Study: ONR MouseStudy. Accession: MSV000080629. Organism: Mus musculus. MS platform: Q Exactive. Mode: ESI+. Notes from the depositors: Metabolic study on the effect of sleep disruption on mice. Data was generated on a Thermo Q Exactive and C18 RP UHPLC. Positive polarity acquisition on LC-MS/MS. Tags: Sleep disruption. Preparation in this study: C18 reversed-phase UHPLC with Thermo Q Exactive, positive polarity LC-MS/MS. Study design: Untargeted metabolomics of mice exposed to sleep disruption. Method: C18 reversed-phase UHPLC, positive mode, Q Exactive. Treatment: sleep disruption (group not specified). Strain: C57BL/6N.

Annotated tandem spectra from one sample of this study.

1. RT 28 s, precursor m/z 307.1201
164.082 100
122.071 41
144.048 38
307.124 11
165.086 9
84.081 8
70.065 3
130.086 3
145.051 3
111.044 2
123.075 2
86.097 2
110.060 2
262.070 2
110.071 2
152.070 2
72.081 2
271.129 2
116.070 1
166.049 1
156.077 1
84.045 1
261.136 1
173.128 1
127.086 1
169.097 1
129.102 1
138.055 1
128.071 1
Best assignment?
C14H19N4O2S+; most likely C14H19N4O2S as [M]+. No structure assigned. Confidence 0.92.
Fragment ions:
- 84.081 = C5H10N+
- 122.071 = C6H8N3+
- 144.048 = C6H10NOS+
- 164.082 = C8H10N3O+
- 307.124 = C14H19N4O2S+ (precursor)
Chance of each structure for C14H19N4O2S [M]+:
- CC(=O)Nc1nc(C)ncc1C[n+]1csc(CCO)c1C (in silico): 0.20
- CC(=O)OCCc1sc[n+](Cc2cnc(C)nc2N)c1C: 0.07
- other: 0.73

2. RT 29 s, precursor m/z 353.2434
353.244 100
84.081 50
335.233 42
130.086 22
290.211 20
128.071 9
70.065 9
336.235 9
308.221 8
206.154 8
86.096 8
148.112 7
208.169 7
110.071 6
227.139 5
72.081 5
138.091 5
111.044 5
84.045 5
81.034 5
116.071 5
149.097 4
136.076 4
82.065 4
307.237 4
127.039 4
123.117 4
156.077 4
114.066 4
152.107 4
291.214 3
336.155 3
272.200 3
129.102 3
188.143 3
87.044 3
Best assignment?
C19H33N2O4+; most likely C19H32N2O4 as [M+H]+. No structure assigned. Confidence 0.81.
Fragment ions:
- 70.065 = C4H8N+
- 72.081 = C4H10N+
- 81.034 = C5H5O+
- 82.065 = C5H8N+
- 84.045 = C4H6NO+
- 84.081 = C5H10N+
- 86.096 = C5H12N+
- 87.044 = C4H7O2+
- 111.044 = C6H7O2+
- 116.071 = C5H10NO2+
- 123.117 = C9H15+
- 127.039 = C6H7O3+
- 128.071 = C6H10NO2+
- 129.102 = C6H13N2O+
- 130.086 = C6H12NO2+
- 136.076 = C8H10NO+
- 138.091 = C8H12NO+
- 148.112 = C10H14N+
- 149.097 = C10H13O+
- 152.107 = C9H14NO+
- 188.143 = C13H18N+
- 206.154 = C13H20NO+
- 208.169 = C13H22NO+
- 227.139 = C11H19N2O3+
- 272.200 = C18H26NO+ (CH7NO3 lost)
- 290.211 = C18H28NO2+ (CH5NO2 lost)
- 307.237 = C18H31N2O2+ (CH2O2 lost)
- 308.221 = C18H30NO3+ (CH3NO lost)
- 335.233 = C19H31N2O3+ (H2O lost)
- 353.244 = C19H33N2O4+ (precursor)

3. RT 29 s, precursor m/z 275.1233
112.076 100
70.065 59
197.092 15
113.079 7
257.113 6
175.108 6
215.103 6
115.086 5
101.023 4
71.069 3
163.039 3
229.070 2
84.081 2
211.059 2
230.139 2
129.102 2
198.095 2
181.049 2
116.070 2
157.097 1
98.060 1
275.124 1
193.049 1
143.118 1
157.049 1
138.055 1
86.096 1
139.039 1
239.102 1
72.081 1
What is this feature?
Level 3: related to the [M+H]+ ion of 2,5-Bis(acetylamino)pentanoic acid, CC(=O)NCCCC(NC(C)=O)C(=O)O, with +C2H2O2 (+58.0055 Da). Likely C11H18N2O6, observed as [M+H]+. The formula is firmer than the structure.
Fragment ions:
- 70.065 = C4H8N+
- 72.081 = C4H10N+
- 86.096 = C5H12N+
- 98.060 = C5H8NO+
- 112.076 = C6H10NO+
- 115.086 = C5H11N2O+
- 116.070 = C5H10NO2+
- 129.102 = C6H13N2O+
- 139.039 = C7H7O3+
- 143.118 = C7H15N2O+
- 157.049 = C7H9O4+
- 157.097 = C7H13N2O2+
- 175.108 = C7H15N2O3+
- 197.092 = C9H13N2O3+ (C2H6O3 lost)
- 215.103 = C9H15N2O4+ (C2H4O2 lost)
- 257.113 = C11H17N2O5+ (H2O lost)
- 275.124 = C11H19N2O6+ (precursor)

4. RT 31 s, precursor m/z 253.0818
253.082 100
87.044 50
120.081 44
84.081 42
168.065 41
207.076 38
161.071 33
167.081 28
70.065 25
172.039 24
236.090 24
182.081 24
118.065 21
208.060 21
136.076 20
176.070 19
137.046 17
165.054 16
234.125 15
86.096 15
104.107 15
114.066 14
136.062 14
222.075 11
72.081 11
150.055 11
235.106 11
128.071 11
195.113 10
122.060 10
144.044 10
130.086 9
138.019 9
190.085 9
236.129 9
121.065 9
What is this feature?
Composition C11H13N2O5+; not identified further. Confidence 0.94.
Fragment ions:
- 70.065 = C4H8N+
- 84.081 = C5H10N+
- 87.044 = C4H7O2+
- 118.065 = C8H8N+
- 120.081 = C8H10N+
- 121.065 = C8H9O+
- 122.060 = C7H8NO+
- 128.071 = C6H10NO2+
- 136.076 = C8H10NO+
- 138.019 = C6H4NO3+
- 144.044 = C9H6NO+
- 150.055 = C8H8NO2+
- 161.071 = C9H9N2O+ (C2H4O4 lost)
- 165.054 = C9H9O3+ (C2H4N2O2 lost)
- 167.081 = C8H11N2O2+ (C3H2O3 lost)
- 168.065 = C8H10NO3+ (C3H3NO2 lost)
- 172.039 = C10H6NO2+ (CH7NO3 lost)
- 176.070 = C10H10NO2+ (CH3NO3 lost)
- 182.081 = C9H12NO3+ (C2HNO2 lost)
- 207.076 = C10H11N2O3+ (CH2O2 lost)
- 208.060 = C10H10NO4+ (CH3NO lost)
- 253.082 = C11H13N2O5+ (precursor)

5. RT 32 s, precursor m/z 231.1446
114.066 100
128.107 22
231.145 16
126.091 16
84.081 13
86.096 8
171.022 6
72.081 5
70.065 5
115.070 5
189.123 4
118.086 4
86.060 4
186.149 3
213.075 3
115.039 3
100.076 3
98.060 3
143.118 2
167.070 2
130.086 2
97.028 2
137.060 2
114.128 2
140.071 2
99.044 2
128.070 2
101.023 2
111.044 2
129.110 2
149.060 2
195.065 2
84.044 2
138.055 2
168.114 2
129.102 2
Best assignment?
C9H19N4O3+; most likely C9H18N4O3 as [M+H]+. No structure assigned. Likely class: Carboxylic acids and derivatives. Confidence 0.96.
Fragment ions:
- 70.065 = C4H8N+
- 72.081 = C4H10N+
- 84.081 = C5H10N+
- 86.096 = C5H12N+
- 114.066 = C4H8N3O+
- 126.091 = C7H12NO+
- 128.107 = C7H14NO+
- 189.123 = C8H17N2O3+ (CH2N2 lost)
- 231.145 = C9H19N4O3+ (precursor)
Chance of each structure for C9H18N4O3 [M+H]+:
- CC(C)C(NC(=O)CN(C)C(=N)N)C(=O)O: 0.30
- CC(NC(=N)N)C(=O)NC(C(=O)O)C(C)C (in silico): 0.07
- other: 0.63

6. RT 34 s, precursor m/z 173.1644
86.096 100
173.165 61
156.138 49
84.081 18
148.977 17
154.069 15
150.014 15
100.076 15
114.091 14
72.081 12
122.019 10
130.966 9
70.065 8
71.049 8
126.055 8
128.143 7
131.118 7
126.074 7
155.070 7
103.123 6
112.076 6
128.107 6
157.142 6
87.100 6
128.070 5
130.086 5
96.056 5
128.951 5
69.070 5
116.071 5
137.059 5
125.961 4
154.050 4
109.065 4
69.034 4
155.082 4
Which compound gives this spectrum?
C9H21N2O+; most likely C9H20N2O as [M+H]+. No structure assigned. Likely class: Carboximidic acids and derivatives. Confidence 0.93.
Fragment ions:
- 69.070 = C5H9+
- 70.065 = C4H8N+
- 71.049 = C4H7O+
- 72.081 = C4H10N+
- 84.081 = C5H10N+ (C4H11NO lost)
- 86.096 = C5H12N+ (C4H9NO lost)
- 100.076 = C5H10NO+ (C4H11N lost)
- 103.123 = C5H15N2+ (C4H6O lost)
- 114.091 = C6H12NO+ (C3H9N lost)
- 128.107 = C7H14NO+ (C2H7N lost)
- 128.143 = C8H18N+ (CH3NO lost)
- 131.118 = C6H15N2O+ (C3H6 lost)
- 156.138 = C9H18NO+ (NH3 lost)
- 173.165 = C9H21N2O+ (precursor)

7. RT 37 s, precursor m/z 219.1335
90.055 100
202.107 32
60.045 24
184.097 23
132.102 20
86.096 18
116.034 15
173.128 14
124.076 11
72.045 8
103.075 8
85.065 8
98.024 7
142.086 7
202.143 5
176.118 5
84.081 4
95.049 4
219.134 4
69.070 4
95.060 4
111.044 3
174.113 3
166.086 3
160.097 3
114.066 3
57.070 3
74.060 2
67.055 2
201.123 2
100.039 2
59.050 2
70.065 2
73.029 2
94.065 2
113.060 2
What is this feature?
C9H19N2O4+; most likely C9H18N2O4 as [M+H]+. No structure assigned. Likely class: Carboxylic acids and derivatives. Confidence 0.96.
Fragment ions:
- 60.045 = C2H6NO+
- 72.045 = C3H6NO+
- 84.081 = C5H10N+
- 85.065 = C5H9O+
- 86.096 = C5H12N+
- 90.055 = C3H8NO2+
- 95.049 = C6H7O+
- 98.024 = C4H4NO2+
- 103.075 = C5H11O2+
- 116.034 = C4H6NO3+
- 124.076 = C7H10NO+ (C2H9NO3 lost)
- 132.102 = C6H14NO2+ (C3H5NO2 lost)
- 142.086 = C7H12NO2+ (C2H7NO2 lost)
- 173.128 = C8H17N2O2+ (CH2O2 lost)
- 184.097 = C9H14NO3+ (H2O + NH3 lost)
- 202.107 = C9H16NO4+ (NH3 lost)
- 219.134 = C9H19N2O4+ (precursor)
Chance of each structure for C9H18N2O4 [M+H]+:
- Pantothenamide, CC(C)(CO)C(O)C(=O)NCCC(N)=O: 0.47
- CC(C)(CN)C(O)C(=O)NCCC(=O)O: 0.04
- other: 0.49

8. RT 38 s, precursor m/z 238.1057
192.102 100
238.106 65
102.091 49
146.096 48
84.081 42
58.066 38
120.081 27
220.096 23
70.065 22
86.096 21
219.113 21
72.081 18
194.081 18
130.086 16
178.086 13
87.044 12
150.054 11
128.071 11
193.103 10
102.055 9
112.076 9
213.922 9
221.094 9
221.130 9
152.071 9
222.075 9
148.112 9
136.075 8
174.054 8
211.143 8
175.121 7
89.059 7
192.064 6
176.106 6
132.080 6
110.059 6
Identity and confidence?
C12H16NO4+; most likely C12H15NO4 as [M+H]+. No structure assigned. Confidence 0.91.
Fragment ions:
- 58.066 = C3H8N+
- 70.065 = C4H8N+
- 72.081 = C4H10N+
- 84.081 = C5H10N+
- 86.096 = C5H12N+
- 87.044 = C4H7O2+
- 89.059 = C4H9O2+
- 102.055 = C4H8NO2+
- 102.091 = C5H12NO+
- 110.059 = C6H8NO+
- 112.076 = C6H10NO+
- 120.081 = C8H10N+
- 128.071 = C6H10NO2+
- 130.086 = C6H12NO2+
- 132.080 = C9H10N+
- 136.075 = C8H10NO+
- 146.096 = C10H12N+ (C2H4O4 lost)
- 148.112 = C10H14N+ (C2H2O4 lost)
- 150.054 = C8H8NO2+ (C4H8O2 lost)
- 152.071 = C8H10NO2+ (C4H6O2 lost)
- 174.054 = C10H8NO2+ (C2H8O2 lost)
- 176.106 = C11H14NO+ (CH2O3 lost)
- 178.086 = C10H12NO2+ (C2H4O2 lost)
- 192.102 = C11H14NO2+ (CH2O2 lost)
- 194.081 = C10H12NO3+ (C2H4O lost)
- 220.096 = C12H14NO3+ (H2O lost)
- 222.075 = C11H12NO4+ (CH4 lost)
- 238.106 = C12H16NO4+ (precursor)

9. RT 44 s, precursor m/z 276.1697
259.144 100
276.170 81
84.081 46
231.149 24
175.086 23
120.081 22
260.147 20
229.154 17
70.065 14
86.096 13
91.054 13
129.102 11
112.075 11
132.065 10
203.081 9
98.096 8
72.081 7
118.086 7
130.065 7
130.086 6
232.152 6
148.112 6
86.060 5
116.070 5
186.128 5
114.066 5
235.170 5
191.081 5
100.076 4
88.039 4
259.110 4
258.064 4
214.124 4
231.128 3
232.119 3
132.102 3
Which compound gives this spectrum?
Composition C15H22N3O2+; not identified further. Likely class: Carboxylic acids and derivatives. Confidence 1.00.
Fragment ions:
- 70.065 = C4H8N+
- 72.081 = C4H10N+
- 84.081 = C5H10N+
- 86.060 = C4H8NO+
- 86.096 = C5H12N+
- 88.039 = C3H6NO2+
- 91.054 = C7H7+
- 98.096 = C6H12N+
- 100.076 = C5H10NO+
- 112.075 = C6H10NO+
- 114.066 = C4H8N3O+
- 116.070 = C5H10NO2+
- 118.086 = C5H12NO2+
- 120.081 = C8H10N+
- 129.102 = C6H13N2O+
- 130.065 = C9H8N+
- 130.086 = C6H12NO2+
- 148.112 = C10H14N+
- 175.086 = C10H11N2O+
- 186.128 = C13H16N+ (C2H6N2O2 lost)
- 191.081 = C10H11N2O2+ (C5H11N lost)
- 203.081 = C11H11N2O2+ (C4H11N lost)
- 231.149 = C14H19N2O+ (CH3NO lost)
- 259.144 = C15H19N2O2+ (NH3 lost)
- 276.170 = C15H22N3O2+ (precursor)
Chance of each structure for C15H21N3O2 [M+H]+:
- 3-(4-aminobutyl)-6-benzylpiperazine-2,5-dione, NCCCCC1NC(=O)C(Cc2ccccc2)NC1=O: 0.41
- other: 0.59

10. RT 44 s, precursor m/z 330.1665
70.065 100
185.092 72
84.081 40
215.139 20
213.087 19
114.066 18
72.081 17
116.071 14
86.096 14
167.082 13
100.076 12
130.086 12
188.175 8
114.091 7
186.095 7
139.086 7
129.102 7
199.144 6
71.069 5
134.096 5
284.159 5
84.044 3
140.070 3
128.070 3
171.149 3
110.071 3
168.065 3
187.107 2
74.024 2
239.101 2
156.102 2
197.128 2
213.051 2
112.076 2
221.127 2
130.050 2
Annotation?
C14H24N3O6+; most likely C14H23N3O6 as [M+H]+. No structure assigned. Confidence 0.99.
Fragment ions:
- 70.065 = C4H8N+
- 72.081 = C4H10N+
- 84.081 = C5H10N+
- 86.096 = C5H12N+
- 100.076 = C5H10NO+
- 114.066 = C4H8N3O+
- 114.091 = C6H12NO+
- 116.071 = C5H10NO2+
- 129.102 = C6H13N2O+
- 130.086 = C6H12NO2+
- 134.096 = C9H12N+
- 139.086 = C7H11N2O+
- 167.082 = C8H11N2O2+
- 185.092 = C8H13N2O3+
- 199.144 = C10H19N2O2+
- 213.087 = C9H13N2O4+
- 215.139 = C10H19N2O3+
- 284.159 = C13H22N3O4+ (CH2O2 lost)

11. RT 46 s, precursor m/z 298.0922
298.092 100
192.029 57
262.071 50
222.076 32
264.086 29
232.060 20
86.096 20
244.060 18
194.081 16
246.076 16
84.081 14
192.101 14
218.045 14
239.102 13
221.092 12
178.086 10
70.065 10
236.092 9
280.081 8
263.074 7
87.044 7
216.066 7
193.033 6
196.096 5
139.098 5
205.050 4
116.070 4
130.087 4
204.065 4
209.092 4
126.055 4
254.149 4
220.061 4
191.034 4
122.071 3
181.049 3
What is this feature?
Ion formula probably C13H16NO7+. Confidence 0.54.
Fragment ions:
- 70.065 = C4H8N+
- 84.081 = C5H10N+
- 86.096 = C5H12N+
- 87.044 = C4H7O2+
- 116.070 = C5H10NO2+
- 126.055 = C6H8NO2+
- 130.087 = C6H12NO2+
- 178.086 = C10H12NO2+
- 181.049 = C9H9O4+
- 191.034 = C10H7O4+
- 192.029 = C9H6NO4+
- 192.101 = C11H14NO2+
- 194.081 = C10H12NO3+
- 196.096 = C10H14NO3+
- 204.065 = C11H10NO3+ (C2H6O4 lost)
- 205.050 = C11H9O4+ (C2H7NO3 lost)
- 216.066 = C12H10NO3+ (CH6O4 lost)
- 218.045 = C11H8NO4+ (C2H8O3 lost)
- 220.061 = C11H10NO4+ (C2H6O3 lost)
- 222.076 = C11H12NO4+ (C2H4O3 lost)
- 232.060 = C12H10NO4+ (CH6O3 lost)
- 236.092 = C12H14NO4+ (CH2O3 lost)
- 244.060 = C13H10NO4+ (3 H2O lost)
- 262.071 = C13H12NO5+ (2 H2O lost)
- 280.081 = C13H14NO6+ (H2O lost)
- 298.092 = C13H16NO7+ (precursor)

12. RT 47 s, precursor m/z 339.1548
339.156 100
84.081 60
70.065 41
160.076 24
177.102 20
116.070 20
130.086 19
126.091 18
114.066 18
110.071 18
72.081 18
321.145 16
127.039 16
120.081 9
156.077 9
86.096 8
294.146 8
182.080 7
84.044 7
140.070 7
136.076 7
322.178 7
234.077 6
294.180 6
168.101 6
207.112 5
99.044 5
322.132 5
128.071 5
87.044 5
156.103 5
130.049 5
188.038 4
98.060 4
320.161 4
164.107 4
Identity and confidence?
Level 4: C16H22N2O6 | [M+H]+.
Fragment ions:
- 70.065 = C4H8N+
- 72.081 = C4H10N+
- 84.044 = C4H6NO+
- 84.081 = C5H10N+
- 86.096 = C5H12N+
- 87.044 = C4H7O2+
- 98.060 = C5H8NO+
- 99.044 = C5H7O2+
- 116.070 = C5H10NO2+
- 120.081 = C8H10N+
- 126.091 = C7H12NO+
- 127.039 = C6H7O3+
- 128.071 = C6H10NO2+
- 130.049 = C5H8NO3+
- 130.086 = C6H12NO2+
- 136.076 = C8H10NO+
- 140.070 = C7H10NO2+
- 156.103 = C8H14NO2+
- 160.076 = C10H10NO+
- 164.107 = C10H14NO+
- 168.101 = C9H14NO2+
- 177.102 = C10H13N2O+
- 182.080 = C9H12NO3+
- 207.112 = C11H15N2O2+
- 234.077 = C12H12NO4+
- 321.145 = C16H21N2O5+ (H2O lost)
- 339.156 = C16H23N2O6+ (precursor)
